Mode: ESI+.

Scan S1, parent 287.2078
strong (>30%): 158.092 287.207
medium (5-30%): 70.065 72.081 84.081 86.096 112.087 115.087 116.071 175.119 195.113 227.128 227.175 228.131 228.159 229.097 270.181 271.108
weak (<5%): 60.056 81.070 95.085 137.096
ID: Level 3: C13H26N4O3 | [M+H]+ | CCCCCCC(=O)NC(CCCN=C(N)N)C(=O)O or isomer. tR 2.7 min.
Peaks:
287.207: C13H27N4O3+ (precursor)
270.181: C13H24N3O3+ (NH3 lost)
228.159: C12H22NO3+ (CH5N3 lost)
227.175: C12H23N2O2+ (CH4N2O lost)
175.119: C6H15N4O2+
158.092: C6H12N3O2+
116.071: C5H10NO2+
115.087: C5H11N2O+
112.087: C5H10N3+
95.085: C7H11+
72.081: C4H10N+
70.065: C4H8N+

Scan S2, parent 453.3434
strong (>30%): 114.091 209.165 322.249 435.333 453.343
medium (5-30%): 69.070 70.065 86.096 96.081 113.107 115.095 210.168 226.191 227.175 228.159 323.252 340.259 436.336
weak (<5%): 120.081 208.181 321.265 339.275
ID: The ion is C24H45N4O4+. Confidence 0.99. tR 2.7 min.
Peaks:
453.343: C24H45N4O4+ (precursor)
435.333: C24H43N4O3+ (H2O lost)
340.259: C18H34N3O3+
339.275: C18H35N4O2+
322.249: C18H32N3O2+
321.265: C18H33N4O+
228.159: C12H22NO3+
227.175: C12H23N2O2+
226.191: C12H24N3O+
209.165: C12H21N2O+
208.181: C12H22N3+
120.081: C8H10N+
114.091: C6H12NO+
113.107: C6H13N2+
96.081: C6H10N+
86.096: C5H12N+
70.065: C4H8N+
69.070: C5H9+

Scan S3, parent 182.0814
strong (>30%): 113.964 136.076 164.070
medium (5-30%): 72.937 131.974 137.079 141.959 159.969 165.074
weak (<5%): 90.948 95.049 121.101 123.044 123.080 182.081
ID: C9H12NO3+; most likely C9H11NO3 as [M+H]+. No structure assigned. Confidence 0.90. tR 2.7 min.
Peaks:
182.081: C9H12NO3+ (precursor)
164.070: C9H10NO2+ (H2O lost)
136.076: C8H10NO+ (CH2O2 lost)
123.080: C8H11O+ (CHNO2 lost)
123.044: C7H7O2+ (C2H5NO lost)

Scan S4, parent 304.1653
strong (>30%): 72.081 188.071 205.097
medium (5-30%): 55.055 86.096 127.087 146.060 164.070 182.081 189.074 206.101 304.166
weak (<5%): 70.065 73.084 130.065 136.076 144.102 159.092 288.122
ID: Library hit: Val-trp; C16H21N3O3; [M+H]+; CC(C)C(N)C(=O)NC(Cc1c[nH]c2ccccc12)C(=O)O. tR 2.7 min.
Peaks:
304.166: C16H22N3O3+ (precursor)
205.097: C11H13N2O2+ (C5H9NO lost)
188.071: C11H10NO2+
159.092: C10H11N2+ tryptophan immonium
146.060: C9H8NO+
144.102: C7H14NO2+
136.076: C8H10NO+
130.065: C9H8N+ indolylmethyl (quinolinium)
127.087: C6H11N2O+
86.096: C5H12N+
72.081: C4H10N+ valine immonium
70.065: C4H8N+
55.055: C4H7+

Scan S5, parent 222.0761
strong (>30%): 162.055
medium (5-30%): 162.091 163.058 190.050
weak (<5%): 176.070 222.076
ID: C11H12NO4+; most likely C11H11NO4 as [M+H]+. No structure assigned. Confidence 0.92. tR 2.7 min.
Chance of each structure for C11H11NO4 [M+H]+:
Methyl 5-hydroxyoxindole-3-acetate, COC(=O)CC1C(=O)Nc2ccc(O)cc21 (12%)
none of these (88%)
Peaks:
222.076: C11H12NO4+ (precursor)
190.050: C10H8NO3+ (CH4O lost)
162.055: C9H8NO2+ (C2H4O2 lost)

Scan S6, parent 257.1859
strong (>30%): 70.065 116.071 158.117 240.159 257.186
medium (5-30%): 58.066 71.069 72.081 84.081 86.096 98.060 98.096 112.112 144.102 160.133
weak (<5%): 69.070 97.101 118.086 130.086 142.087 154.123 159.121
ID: C13H25N2O3+; most likely C13H24N2O3 as [M+H]+. No structure assigned. Confidence 0.92. tR 2.7 min.
Peaks:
257.186: C13H25N2O3+ (precursor)
240.159: C13H22NO3+ (NH3 lost)
160.133: C8H18NO2+ (C5H7NO lost)
158.117: C8H16NO2+ (C5H9NO lost)
154.123: C9H16NO+
144.102: C7H14NO2+
142.087: C7H12NO2+
130.086: C6H12NO2+
116.071: C5H10NO2+
112.112: C7H14N+
98.096: C6H12N+
98.060: C5H8NO+
97.101: C7H13+
86.096: C5H12N+
84.081: C5H10N+
72.081: C4H10N+
70.065: C4H8N+
58.066: C3H8N+

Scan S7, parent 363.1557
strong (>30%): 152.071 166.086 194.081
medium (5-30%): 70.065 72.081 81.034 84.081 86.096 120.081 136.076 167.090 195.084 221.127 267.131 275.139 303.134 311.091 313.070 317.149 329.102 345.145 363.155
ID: C18H23N2O6+; most likely C18H22N2O6 as [M+H]+. No structure assigned. Confidence 0.94. tR 2.8 min.
Peaks:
363.155: C18H23N2O6+ (precursor)
345.145: C18H21N2O5+ (H2O lost)
317.149: C17H21N2O4+ (CH2O2 lost)
303.134: C16H19N2O4+ (C2H4O2 lost)
275.139: C15H19N2O3+ (C3H4O3 lost)
194.081: C10H12NO3+
166.086: C9H12NO2+
152.071: C8H10NO2+
136.076: C8H10NO+
120.081: C8H10N+
86.096: C5H12N+
84.081: C5H10N+
81.034: C5H5O+
72.081: C4H10N+
70.065: C4H8N+

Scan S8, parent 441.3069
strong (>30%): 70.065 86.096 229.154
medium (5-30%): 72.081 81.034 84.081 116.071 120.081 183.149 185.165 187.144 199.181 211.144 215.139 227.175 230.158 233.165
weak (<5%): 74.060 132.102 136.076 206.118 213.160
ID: C22H41N4O5+; most likely C22H40N4O5 as [M+H]+. No structure assigned. Confidence 0.96. tR 2.8 min.
Peaks:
233.165: C14H21N2O+
229.154: C11H21N2O3+
227.175: C12H23N2O2+
215.139: C10H19N2O3+
213.160: C11H21N2O2+
211.144: C11H19N2O2+
199.181: C11H23N2O+
187.144: C9H19N2O2+
185.165: C10H21N2O+
183.149: C10H19N2O+
120.081: C8H10N+
116.071: C5H10NO2+
86.096: C5H12N+
84.081: C5H10N+
81.034: C5H5O+
72.081: C4H10N+
70.065: C4H8N+

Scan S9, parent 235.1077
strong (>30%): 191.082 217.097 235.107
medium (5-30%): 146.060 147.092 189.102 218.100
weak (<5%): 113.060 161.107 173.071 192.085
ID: The ion is C12H15N2O3+. Confidence 1.00. tR 2.8 min.
Peaks:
235.107: C12H15N2O3+ (precursor)
217.097: C12H13N2O2+ (H2O lost)
191.082: C10H11N2O2+ (C2H4O lost)
189.102: C11H13N2O+ (CH2O2 lost)
161.107: C10H13N2+ (C2H2O3 lost)
147.092: C9H11N2+ (C3H4O3 lost)
146.060: C9H8NO+ (C3H7NO2 lost)
113.060: C6H9O2+

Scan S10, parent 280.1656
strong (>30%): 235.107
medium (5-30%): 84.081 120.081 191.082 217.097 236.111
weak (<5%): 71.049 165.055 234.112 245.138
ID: Tentative composition C14H22N3O3+. Confidence 0.66. tR 2.8 min.
Peaks:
235.107: C12H15N2O3+ (C2H7N lost)
217.097: C12H13N2O2+ (C2H9NO lost)
191.082: C10H11N2O2+ (C4H11NO lost)
165.055: C9H9O3+
120.081: C8H10N+
84.081: C5H10N+

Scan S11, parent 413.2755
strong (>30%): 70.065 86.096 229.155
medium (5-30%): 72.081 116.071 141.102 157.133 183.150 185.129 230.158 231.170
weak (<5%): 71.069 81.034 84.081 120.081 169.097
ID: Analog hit: diprotin A | CCC(C)C(N)C(=O)N1CCCC1C(=O)NC(C(=O)O)C(C)CC | [M+H]+ | delta +71.0371 | +C3H5NO. 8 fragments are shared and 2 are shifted. So [M+H]+ of C20H36N4O5. The scaffold is a hypothesis. tR 2.8 min.
Peaks:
229.155: C11H21N2O3+
183.150: C10H19N2O+
169.097: C8H13N2O2+
157.133: C8H17N2O+
141.102: C7H13N2O+
116.071: C5H10NO2+
86.096: C5H12N+
84.081: C5H10N+
72.081: C4H10N+
70.065: C4H8N+

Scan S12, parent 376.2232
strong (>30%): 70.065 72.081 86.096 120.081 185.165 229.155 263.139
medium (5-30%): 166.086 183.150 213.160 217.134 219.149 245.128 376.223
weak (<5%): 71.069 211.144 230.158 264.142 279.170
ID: C20H30N3O4+; most likely C20H29N3O4 as [M+H]+. No structure assigned. Confidence 0.72. tR 2.8 min.
Peaks:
376.223: C20H30N3O4+ (precursor)
263.139: C14H19N2O3+
245.128: C14H17N2O2+
229.155: C11H21N2O3+
219.149: C13H19N2O+
217.134: C13H17N2O+
213.160: C11H21N2O2+
185.165: C10H21N2O+
183.150: C10H19N2O+
166.086: C9H12NO2+
120.081: C8H10N+
86.096: C5H12N+
72.081: C4H10N+
70.065: C4H8N+

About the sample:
Organism: Homo sapiens
MS platform: Q Exactive
This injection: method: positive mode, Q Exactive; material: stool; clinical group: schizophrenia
Data set: Schizophrenia and aging study
